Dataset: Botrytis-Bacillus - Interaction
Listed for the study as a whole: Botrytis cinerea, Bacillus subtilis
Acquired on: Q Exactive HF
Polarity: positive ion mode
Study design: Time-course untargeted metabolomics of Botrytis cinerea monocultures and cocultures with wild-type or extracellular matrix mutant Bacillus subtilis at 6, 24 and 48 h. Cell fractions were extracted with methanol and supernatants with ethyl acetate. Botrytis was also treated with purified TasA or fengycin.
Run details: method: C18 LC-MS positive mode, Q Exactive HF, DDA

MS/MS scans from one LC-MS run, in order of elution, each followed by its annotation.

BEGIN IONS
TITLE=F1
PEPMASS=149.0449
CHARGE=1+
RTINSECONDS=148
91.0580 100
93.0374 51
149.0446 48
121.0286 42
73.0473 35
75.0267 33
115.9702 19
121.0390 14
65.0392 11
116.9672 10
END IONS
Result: No confident match or formula.

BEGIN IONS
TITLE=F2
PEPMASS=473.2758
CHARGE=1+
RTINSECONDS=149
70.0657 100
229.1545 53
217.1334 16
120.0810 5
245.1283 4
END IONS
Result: Composition C25H37N4O5+; not identified further. Class: Polypeptides.
Peaks: 245.1283 C14H17N2O2+; 229.1545 C11H21N2O3+; 217.1334 C13H17N2O+; 120.0810 C8H10N+; 70.0657 C4H8N+

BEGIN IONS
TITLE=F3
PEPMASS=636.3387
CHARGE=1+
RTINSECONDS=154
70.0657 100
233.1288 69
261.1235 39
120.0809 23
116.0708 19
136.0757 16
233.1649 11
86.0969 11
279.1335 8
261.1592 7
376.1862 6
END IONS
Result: Ion C34H46N5O7+, likely [M+H]+ of C34H45N5O7; structure open.
Peaks: 376.1862 C19H26N3O5+; 279.1335 C14H19N2O4+; 261.1592 C15H21N2O2+; 261.1235 C14H17N2O3+; 233.1649 C14H21N2O+; 233.1288 C13H17N2O2+; 136.0757 C8H10NO+; 120.0809 C8H10N+; 116.0708 C5H10NO2+; 86.0969 C5H12N+; 70.0657 C4H8N+
Possible structures for C34H45N5O7 [M+H]+ (probability): CCC(C)C(NC(=O)C(N)Cc1ccccc1)C(=O)N1CCCC1C(=O)NC(Cc1ccc(O)cc1)C(=O)N1CCCC1C(=O)O (in silico): 0.07; CC(C)CC(NC(=O)C(N)Cc1ccccc1)C(=O)N1CCCC1C(=O)NC(Cc1ccc(O)cc1)C(=O)N1CCCC1C(=O)O (in silico): 0.03; not listed: 0.90

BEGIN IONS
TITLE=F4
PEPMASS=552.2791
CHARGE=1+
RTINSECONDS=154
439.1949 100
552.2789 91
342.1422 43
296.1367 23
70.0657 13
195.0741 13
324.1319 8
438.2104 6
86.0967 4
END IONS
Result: Ion C27H39N5NaO6+, likely [M+Na]+ of C27H39N5O6; structure open.
Peaks: 552.2789 C27H39N5NaO6+ (precursor); 439.1949 C21H28N4NaO5+ (C6H11NO lost); 324.1319 C16H19N3NaO3+; 296.1367 C15H19N3NaO2+; 195.0741 C7H12N2NaO3+; 86.0967 C5H12N+; 70.0657 C4H8N+
Possible structures for C27H39N5O6 [M+Na]+ (probability): CCC(C)C(NC(=O)C1CCCN1C(=O)C(Cc1ccccc1)NC(=O)CNC(=O)C1CCCN1)C(=O)O (in silico): 0.07; CCC(C)C(NC(=O)C1CCCN1C(=O)C(Cc1ccccc1)NC(=O)C1CCCN1C(=O)CN)C(=O)O: 0.04; CC(C)CC(NC(=O)C1CCCN1C(=O)C(Cc1ccccc1)NC(=O)CNC(=O)C1CCCN1)C(=O)O (in silico): 0.03; not listed: 0.86

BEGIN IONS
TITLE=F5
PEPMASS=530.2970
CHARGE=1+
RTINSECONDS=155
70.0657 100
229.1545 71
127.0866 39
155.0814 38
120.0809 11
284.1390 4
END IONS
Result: Composition C27H40N5O6+; not identified further. Class: Polypeptides.
Peaks: 284.1390 C16H18N3O2+; 229.1545 C11H21N2O3+; 155.0814 C7H11N2O2+; 127.0866 C6H11N2O+; 120.0809 C8H10N+; 70.0657 C4H8N+

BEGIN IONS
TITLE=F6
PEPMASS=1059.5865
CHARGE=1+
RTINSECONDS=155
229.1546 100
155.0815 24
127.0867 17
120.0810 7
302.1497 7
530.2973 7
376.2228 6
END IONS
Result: Composition C54H79N10O12+; not identified further.
Peaks: 376.2228 C20H30N3O4+; 302.1497 C16H20N3O3+; 229.1546 C11H21N2O3+; 155.0815 C7H11N2O2+; 127.0867 C6H11N2O+; 120.0810 C8H10N+
Possible structures for C27H39N5O6 [2M+H]+ (probability): CCC(C)C(NC(=O)C1CCCN1C(=O)C(Cc1ccccc1)NC(=O)C1CCCN1C(=O)CN)C(=O)O: 0.30; CC(C)CC(NC(=O)C1CCCN1C(=O)C(Cc1ccccc1)NC(=O)C1CCCN1C(=O)CN)C(=O)O: 0.21; not listed: 0.49

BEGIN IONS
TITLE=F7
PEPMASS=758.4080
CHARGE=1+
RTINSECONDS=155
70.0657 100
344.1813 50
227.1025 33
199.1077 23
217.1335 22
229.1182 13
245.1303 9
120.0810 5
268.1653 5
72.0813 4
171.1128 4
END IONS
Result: Ion C37H56N7O10+, likely [M+H]+ of C37H55N7O10; structure open.
Peaks: 344.1813 C15H26N3O6+; 268.1653 C13H22N3O3+; 229.1182 C10H17N2O4+; 227.1025 C10H15N2O4+; 217.1335 C13H17N2O+; 199.1077 C9H15N2O3+; 171.1128 C8H15N2O2+; 120.0810 C8H10N+; 72.0813 C4H10N+; 70.0657 C4H8N+
Possible structures for C37H55N7O10 [M+H]+ (probability): CC(NC(=O)C(N)C(C)C)C(=O)N1CCCC1C(=O)NC(Cc1ccccc1)C(=O)N1CCCC1C(=O)NC(CCC(=O)O)C(=O)NC(C(=O)O)C(C)C (in silico): 0.19; not listed: 0.81

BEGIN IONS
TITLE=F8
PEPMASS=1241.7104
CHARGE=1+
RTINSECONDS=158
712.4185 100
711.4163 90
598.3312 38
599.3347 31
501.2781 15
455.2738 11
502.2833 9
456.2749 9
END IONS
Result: Unassigned.

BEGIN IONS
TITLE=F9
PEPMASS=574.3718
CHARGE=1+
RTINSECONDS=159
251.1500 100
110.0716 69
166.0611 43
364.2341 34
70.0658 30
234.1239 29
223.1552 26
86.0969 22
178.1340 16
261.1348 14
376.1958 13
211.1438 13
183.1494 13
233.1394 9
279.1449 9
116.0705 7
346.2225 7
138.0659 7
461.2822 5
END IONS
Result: Ion C29H48N7O5+, likely [M+H]+ of C29H47N7O5; structure open. Class: Carboxylic acids and derivatives.
Peaks: 364.2341 C18H30N5O3+; 279.1449 C13H19N4O3+; 261.1348 C13H17N4O2+; 251.1500 C12H19N4O2+; 234.1239 C12H16N3O2+; 211.1438 C11H19N2O2+; 183.1494 C10H19N2O+; 178.1340 C10H16N3+; 166.0611 C7H8N3O2+; 138.0659 C6H8N3O+; 116.0705 C5H10NO2+; 110.0716 C5H8N3+; 86.0969 C5H12N+; 70.0658 C4H8N+

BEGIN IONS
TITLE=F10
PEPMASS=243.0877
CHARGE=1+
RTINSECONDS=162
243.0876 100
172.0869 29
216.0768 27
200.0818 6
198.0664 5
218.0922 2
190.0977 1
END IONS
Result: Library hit: lumichrome; C12H10N4O2; [M+H]+; Cc1cc2nc3nc(O)nc(O)c3nc2cc1C.
Peaks: 243.0876 C12H11N4O2+ (precursor); 216.0768 C11H10N3O2+ (HCN lost); 200.0818 C11H10N3O+ (HNCO lost); 198.0664 C11H8N3O+ (CH3NO lost); 172.0869 C10H10N3+ (C2HNO2 lost)

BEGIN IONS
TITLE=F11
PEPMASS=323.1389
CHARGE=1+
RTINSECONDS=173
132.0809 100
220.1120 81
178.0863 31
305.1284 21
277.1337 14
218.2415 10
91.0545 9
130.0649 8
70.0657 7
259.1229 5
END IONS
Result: Ion C19H19N2O3+, likely [M+H]+ of C19H18N2O3; structure open.
Peaks: 305.1284 C19H17N2O2+ (H2O lost); 277.1337 C18H17N2O+ (CH2O2 lost); 259.1229 C18H15N2+ (CH2O2 + H2O lost); 220.1120 C16H14N+ (C3H5NO3 lost); 178.0863 C10H12NO2+ (C9H7NO lost); 132.0809 C9H10N+ (C10H9NO3 lost); 130.0649 C9H8N+ (C10H11NO3 lost); 91.0545 C7H7+; 70.0657 C4H8N+
Possible structures for C19H18N2O3 [M+H]+ (probability): O=C(CNC(Cc1ccccc1)C(=O)O)c1c[nH]c2ccccc12 (in silico): 0.19; not listed: 0.81

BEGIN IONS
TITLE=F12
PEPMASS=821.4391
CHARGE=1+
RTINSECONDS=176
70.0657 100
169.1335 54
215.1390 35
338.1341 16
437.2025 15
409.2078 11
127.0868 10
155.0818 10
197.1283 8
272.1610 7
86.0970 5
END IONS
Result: Ion C38H61N8O12+, likely [M+H]+ of C38H60N8O12; structure open. Class: Polypeptides.
Peaks: 272.1610 C12H22N3O4+; 215.1390 C10H19N2O3+; 197.1283 C10H17N2O2+; 169.1335 C9H17N2O+; 155.0818 C7H11N2O2+; 127.0868 C6H11N2O+; 86.0970 C5H12N+; 70.0657 C4H8N+
Possible structures for C38H60N8O12 [M+H]+ (probability): CC(C)CC(NC(=O)C(NC(=O)C1CCCN1C(=O)C(CCC(=O)O)NC(=O)C1CCC(=O)N1)C(C)C)C(=O)NCC(=O)N1CCCC1C(=O)NC(C(=O)O)C(C)C (in silico): 0.19; not listed: 0.81
